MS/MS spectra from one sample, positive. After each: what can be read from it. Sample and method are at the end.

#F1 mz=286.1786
286.1792,1.00 C18H24NO2+ precursor; 200.0702,0.19 C12H10NO2+; 175.0609,0.19 C10H9NO2+•; 201.0776,0.19 C12H11NO2+•; 159.0670,0.13 C10H9NO+•;
188.0694,0.12 C11H10NO2+; 198.0904,0.11 C13H12NO+; 158.0588,0.09 C10H8NO+; 184.0751,0.08 C12H10NO+; 172.0754,0.07 C11H10NO+;
162.0548,0.06 C9H8NO2+; 202.0844,0.06 C12H12NO2+; 185.0824,0.04 C12H11NO+•; 189.0743,0.04; 214.0872,0.04;
212.1070,0.03 C14H14NO+; 174.0520,0.03; 144.0461,0.03
Annotation?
C18H24NO2+ fits the precursor and fragments; [M+H]+ of C18H23NO2. Structure not assigned. Observed at 5.9 min.

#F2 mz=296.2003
296.1994,1.00 C20H26NO+ precursor; 159.0665,0.99 C10H9NO+•; 172.0751,0.43 C11H10NO+; 160.0721,0.15; 184.0766,0.13;
210.0923,0.13; 183.0681,0.11 C12H9NO+•; 185.0829,0.11 C12H11NO+•; 198.0911,0.10 C13H12NO+; 196.0751,0.09 C13H10NO+;
212.1082,0.08; 130.0629,0.08; 173.0847,0.07; 158.1898,0.07; 158.0607,0.07 C10H8NO+;
197.0847,0.06; 224.1081,0.06; 186.2211,0.06
What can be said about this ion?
Composition C20H26NO+; not identified further. Likely class: Quinolines and derivatives. Estimated probability 0.99. Observed at 6.6 min.

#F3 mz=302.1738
302.1732,1.00 C18H24NO3+ precursor; 162.0537,0.82 C9H8NO2+; 200.0690,0.50 C12H10NO2+; 144.0434,0.44 C9H6NO+; 159.0676,0.28 C10H9NO+•;
145.0512,0.27 C9H7NO+•; 116.0496,0.23 C8H6N+; 204.0649,0.23 C11H10NO3+; 188.0696,0.20 C11H10NO2+; 146.0572,0.14;
175.0629,0.12 C10H9NO2+•; 160.9921,0.10; 179.0009,0.10; 212.2356,0.10; 186.0541,0.10 C11H8NO2+;
256.1335,0.10 C16H18NO2+; 91.0535,0.08 C7H7+; 158.0527,0.08
Identity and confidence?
Ion C18H24NO3+, likely [M+H]+ of C18H23NO3; structure open. Estimated probability 0.91. Observed at 6.1 min.
Ranked candidates for C18H23NO3 [M+H]+: CCCCCCCC1OC1c1cc(=O)c2ccccc2n1O (in silico): 8%; CCCCCCCCC(=O)c1cc(O)c2ccccc2[n+]1[O-] (in silico): 7%; none of these: 85%

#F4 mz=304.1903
286.1789,1.00 C18H24NO2+; 159.0667,0.26 C10H9NO+•; 304.1904,0.24 C18H26NO3+ precursor; 198.0894,0.16; 287.1830,0.13;
130.0641,0.11 C9H8N+; 184.0749,0.11; 158.0596,0.10 C10H8NO+; 171.0687,0.08; 160.0693,0.08;
144.0448,0.07 C9H6NO+; 132.0433,0.05 C8H6NO+; 186.0922,0.05; 185.0836,0.05; 199.0983,0.04;
134.0602,0.03; 241.2372,0.03; 162.0549,0.03
Annotation?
Composition C18H26NO3+; not identified further. Likely class: Quinolines and derivatives. Estimated probability 0.97. Observed at 5.3 min.

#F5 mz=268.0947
268.0952,1.00 C16H14NO3+ precursor; 184.1104,0.68 C13H14N+; 212.1049,0.62 C14H14NO+; 213.1093,0.12; 185.1138,0.08;
159.0657,0.08; 156.0811,0.04 C11H10N+; 240.1015,0.04 C15H14NO2+; 172.0755,0.03; 196.1136,0.02;
136.0634,0.02; 153.1329,0.02; 158.1937,0.02; 149.9852,0.01
Annotation?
Composition C16H14NO3+; not identified further. Estimated probability 0.99. Observed at 5.7 min.
Ranked candidates for C16H15NO4 [M+H-H2O]+: Coumarin 343, O=C(O)c1cc2cc3c4c(c2oc1=O)CCCN4CCC3: 30%; none of these: 70%

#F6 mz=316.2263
316.2260,1.00 C20H30NO2+ precursor; 159.0674,0.37 C10H9NO+•; 162.0544,0.10 C9H8NO2+; 172.0745,0.08 C11H10NO+; 186.0901,0.06 C12H12NO+;
160.0711,0.05; 298.2140,0.05 C20H28NO+; 144.0447,0.04 C9H6NO+; 175.0623,0.03; 173.0815,0.02;
242.1549,0.02 C16H20NO+; 200.1041,0.01; 188.0709,0.01; 158.0569,0.01; 299.2193,0.01;
163.0585,0.01; 228.1373,0.01; 189.0793,0.01
Annotation?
Ion C20H30NO2+, likely [M+H]+ of C20H29NO2; structure open. Likely class: Quinolines and derivatives. Estimated probability 1.00. Observed at 7.2 min.
Ranked candidates for C20H29NO2 [M+H]+: CCCCCCCCCCCc1cc(O)c2ccccc2[n+]1[O-] (in silico): 13%; none of these: 87%

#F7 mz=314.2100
314.2105,1.00 C20H28NO2+ precursor; 159.0670,0.44 C10H9NO+•; 172.0749,0.28 C11H10NO+; 160.0724,0.12; 162.0534,0.11 C9H8NO2+;
158.0597,0.11 C10H8NO+; 186.0901,0.11 C12H12NO+; 296.2003,0.09 C20H26NO+; 184.0749,0.09 C12H10NO+; 216.1017,0.09 C13H14NO2+;
175.0615,0.09 C10H9NO2+•; 198.0914,0.08 C13H12NO+; 188.0714,0.07; 173.0812,0.07; 174.0537,0.06 C10H8NO2+;
212.1054,0.05 C14H14NO+; 144.0432,0.04 C9H6NO+; 268.0958,0.04
What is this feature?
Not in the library, but it fragments like a known compound (CCCCCC=CCc1c(C)c(O)c2ccccc2[n+]1[O-]) offset by +28.0313 = +C2H4. Likely C20H27NO2, observed as [M+H]+. Treat the relationship as a lead only. Observed at 6.6 min.

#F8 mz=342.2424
342.2429,1.00 C22H32NO2+ precursor; 172.0761,0.19 C11H10NO+; 159.0672,0.17 C10H9NO+•; 324.2347,0.08; 162.0548,0.06 C9H8NO2+;
198.0915,0.05 C13H12NO+; 160.0747,0.04 C10H10NO+; 175.0609,0.04 C10H9NO2+•; 200.1073,0.02 C13H14NO+; 200.1980,0.02;
258.1478,0.02 C16H20NO2+; 340.3930,0.02; 230.1198,0.02; 132.0449,0.02 C8H6NO+; 188.0691,0.02 C11H10NO2+;
242.1904,0.02 C17H24N+; 186.2195,0.02; 325.2370,0.02
Best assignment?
Ion C22H32NO2+, likely [M+H]+ of C22H31NO2; structure open. Likely class: Quinolines and derivatives. Estimated probability 0.92. Observed at 7.4 min.

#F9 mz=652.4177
511.3985,1.00 C30H55O6+; 512.4029,0.32; 199.1321,0.25 C11H19O3+; 153.1267,0.08 C10H17O+; 255.1590,0.07 C14H23O4+;
513.4061,0.07; 135.1162,0.06 C10H15+; 217.1435,0.06 C11H21O4+; 282.2770,0.06 C18H36NO+; 256.1633,0.05;
239.2374,0.05 C16H31O+; 200.1357,0.04; 184.0733,0.03; 273.1707,0.03; 171.1379,0.03;
181.1255,0.03; 313.2728,0.02; 136.1187,0.02
Identity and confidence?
Composition C32H63NO10P+; not identified further. Likely class: Glycerophospholipids. Estimated probability 0.98. Observed at 7.6 min.

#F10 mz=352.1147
352.1145,1.00 C18H19NNaO5+ precursor; 334.1046,0.33 C18H17NNaO4+; 335.1054,0.08; 312.1239,0.06 C18H18NO4+; 211.0847,0.05 C10H13NO4+•;
306.0735,0.03 C16H13NNaO4+; 284.0895,0.02; 240.1003,0.02; 324.0855,0.02 C16H15NNaO5+; 325.0822,0.02;
336.1140,0.01; 72.0810,0.01; 313.1209,0.01; 132.9753,0.01; 159.0219,0.01;
171.1073,0.01; 156.0463,0.01; 295.1927,0.01
Annotation?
Composition C18H19NNaO5+; not identified further. Estimated probability 0.96. Observed at 4.5 min.

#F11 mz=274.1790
274.1784,1.00 C17H24NO2+ precursor; 159.0667,0.80 C10H9NO+•; 162.0544,0.19 C9H8NO2+; 175.0617,0.13 C10H9NO2+•; 186.0891,0.12;
172.0740,0.12 C11H10NO+; 160.0681,0.07; 158.0594,0.07 C10H8NO+; 256.1667,0.07; 214.1214,0.06 C14H16NO+;
144.0440,0.03; 146.0583,0.03 C9H8NO+; 120.0448,0.02 C7H6NO+; 200.1064,0.02; 173.0835,0.02;
145.0481,0.02; 242.1536,0.02; 136.9300,0.02
Which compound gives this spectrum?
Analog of 2-Nonylquinolin-4(1h)-One (CCCCCCCCCc1cc(=O)c2ccccc2[nH]1); mass difference +1.9793, +O -CH2. Formula C17H23NO2, [M+H]+. The scaffold is a hypothesis. Observed at 5.8 min.

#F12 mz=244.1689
244.1688,1.00 C16H22NO+ precursor; 159.0672,0.51 C10H9NO+•; 172.0749,0.14 C11H10NO+ (*CCc1cc(=O)c2ccccc2[nH]1); 160.0718,0.06; 173.0823,0.03;
186.0891,0.01; 185.0788,0.01
What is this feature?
[M+H]+ of C16H21NO: HHQ, CCCCCCCc1cc(=O)c2ccccc2[nH]1. Likely class: Quinolines and derivatives. Estimated probability 1.00. Observed at 5.3 min.
Ranked candidates for C16H21NO [M+H]+: HHQ, CCCCCCCc1cc(=O)c2ccccc2[nH]1: 100%; none of these: 0%

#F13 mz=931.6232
412.2832,1.00 C26H38NO3+; 430.2937,0.77 C26H40NO4+; 466.3150,0.56 C26H44NO6+; 448.3040,0.40 C26H42NO5+; 413.2865,0.28;
431.2969,0.25; 337.2513,0.17 C24H33O+; 467.3171,0.15; 449.3068,0.11; 414.2899,0.05;
338.2543,0.04; 432.2991,0.04; 319.2408,0.02; 468.3220,0.02; 931.6232,0.02 C52H87N2O12+ precursor
Which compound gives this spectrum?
Composition C52H87N2O12+; not identified further. Likely class: Steroids and steroid derivatives. Estimated probability 1.00. Observed at 4.7 min.

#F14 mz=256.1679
159.0665,1.00 C10H9NO+•; 256.1680,0.66 C17H22NO+ precursor; 172.0747,0.51 C11H10NO+; 184.0744,0.42 C12H10NO+; 185.0820,0.26 C12H11NO+•;
186.0533,0.11; 186.0897,0.11 C12H12NO+; 160.0727,0.10; 173.0838,0.10; 146.0587,0.05 C9H8NO+;
168.0784,0.04; 173.9601,0.04; 175.0627,0.04; 158.0604,0.03; 198.0918,0.03;
200.1103,0.03
Annotation?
Formula only (level 4): ion C17H22NO+; adduct uncertain. Observed at 5.8 min.

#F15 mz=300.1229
268.0966,1.00 C16H14NO3+; 240.2316,0.36; 269.0999,0.15; 212.1076,0.12 C14H14NO+; 184.1114,0.08 C13H14N+;
241.2368,0.07
Best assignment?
Ion C17H18NO4+, likely [M+H]+ of C17H17NO4; structure open. Estimated probability 0.92. Observed at 5.3 min.
Ranked candidates for C17H17NO4 [M+H]+: COC(=O)c1cc2cc3c4c(c2oc1=O)CCCN4CCC3 (in silico): 21%; none of these: 79%

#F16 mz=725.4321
363.2195,1.00 C18H35O5S+; 177.0208,0.44 C6H9O4S+; 241.2153,0.29 C15H29O2+; 104.9996,0.24 C3H5O2S+; 364.2224,0.19;
169.1938,0.16 C12H25+; 73.0273,0.12 C3H5O2+; 195.0314,0.09 C6H11O5S+; 99.1159,0.07 C7H15+; 113.1320,0.07 C8H17+;
242.2192,0.06; 365.2211,0.05; 85.1007,0.05 C6H13+; 345.2091,0.04 C18H33O4S+; 127.1470,0.04;
123.0102,0.04; 178.0241,0.03; 71.0845,0.02
Best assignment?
Composition C36H69O10S2+; not identified further. Estimated probability 0.92. Observed at 7.1 min.

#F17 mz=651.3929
171.1367,1.00 C10H19O2+; 153.1263,0.96 C10H17O+; 293.1218,0.52 C12H21O8+; 239.0903,0.34 C12H15O5+; 147.0645,0.31 C6H11O4+;
129.0536,0.28 C6H9O3+; 275.1118,0.23 C12H19O7+; 189.1469,0.21 C10H21O3+; 135.1157,0.18 C10H15+; 257.1014,0.16 C12H17O6+;
153.0534,0.16 C8H9O3+; 171.0637,0.14 C8H11O4+; 172.1401,0.14; 85.0276,0.12 C4H5O2+; 111.0429,0.11 C6H7O2+;
154.1301,0.09; 201.0750,0.08 C9H13O5+; 294.1252,0.08
Which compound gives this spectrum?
Ion C32H59O13+, likely [M+H]+ of C32H58O13; structure open. Likely class: Fatty Acyls. Estimated probability 1.00. Observed at 6.7 min.
Ranked candidates for C32H58O13 [M+H]+: Rha-Rha-C10-C10, CCCCCCCC(CC(=O)O)OC(=O)CC(CCCCCCC)OC1OC(C)C(O)C(O)C1OC1OC(C)C(O)C(O)C1O: 49%; CCCCCCCC(CC(=O)O)OC(=O)CC(CCCCCCC)OC1OC(C)C(O)C(OC2OC(C)C(O)C(O)C2O)C1O: 8%; none of these: 43%

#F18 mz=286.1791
286.1786,1.00 C18H24NO2+ precursor; 159.0665,0.31 C10H9NO+•; 188.0694,0.30 C11H10NO2+; 175.0608,0.20 C10H9NO2+•; 146.0583,0.19 C9H8NO+;
145.0503,0.16; 184.0755,0.11 C12H10NO+; 172.0754,0.10 C11H10NO+; 173.0821,0.10 C11H11NO+•; 183.0668,0.08 C12H9NO+•;
186.0895,0.08 C12H12NO+; 201.0750,0.07; 268.1705,0.06 C18H22NO+; 200.0715,0.06; 197.0817,0.05 C13H11NO+•;
144.0449,0.04 C9H6NO+; 198.0905,0.04 C13H12NO+; 174.0548,0.04 C10H8NO2+
Best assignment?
C18H23NO2, [M+H]+: CCCCCC=CCc1c(C)c(O)c2ccccc2[n+]1[O-] or an isomer (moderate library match). Observed at 6.5 min.

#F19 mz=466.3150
412.2830,1.00 C26H38NO3+; 337.2523,0.71 C24H33O+; 319.2409,0.33 C24H31+; 413.2882,0.33; 209.1319,0.22 C16H17+;
227.1435,0.22 C16H19O+; 158.0807,0.18 C7H12NO3+; 199.1481,0.16 C15H19+; 338.2555,0.15; 213.1628,0.15 C16H21+;
227.1787,0.14 C17H23+; 145.1001,0.10 C11H13+; 159.1163,0.10 C12H15+; 211.1477,0.09 C16H19+; 430.2935,0.08 C26H40NO4+;
147.1159,0.08 C11H15+; 197.1330,0.08 C15H17+; 241.1969,0.07
What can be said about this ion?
C26H43NO6, [M+H]+: glycocholic acid or an isomer (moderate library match). C1(O)CC2C(C(O)CC3CC(O)CCC32C)C2CCC(C(C)CCC(=O)NCC(=O)O)C12C Could also be glycohyocholic acid (CC(CCC(=O)NCC(=O)O)C1CCC2C3C(O)C(O)C4CC(O)CCC4(C)C3CCC12C). Class: Steroids and steroid derivatives. Observed at 4.7 min.

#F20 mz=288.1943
288.1940,1.00 C18H26NO2+ precursor; 159.0674,0.19 C10H9NO+•; 175.0618,0.18 C10H9NO2+•; 189.0747,0.04; 162.0548,0.04 C9H8NO2+;
188.0697,0.04 C11H10NO2+; 147.0682,0.04 C9H9NO+•; 176.0660,0.04; 286.1768,0.03; 146.0584,0.03 C9H8NO+;
186.0906,0.03 C12H12NO+; 172.0738,0.03 C11H10NO+; 160.0706,0.02; 130.0627,0.02; 202.0881,0.02;
158.0581,0.02; 187.0949,0.02; 211.0914,0.01
Which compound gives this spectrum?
Composition C18H26NO2+; not identified further. Estimated probability 1.00. Observed at 6.5 min.

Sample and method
Organism: Pseudomonas aeruginosa
Mass spectrometer: impact
Strain: PAO1
Medium: SCFM1 artificial sputum medium
Porcine gastric mucin: none
Time: 72 h
Setting: static 24-well plate, 37 C
Title: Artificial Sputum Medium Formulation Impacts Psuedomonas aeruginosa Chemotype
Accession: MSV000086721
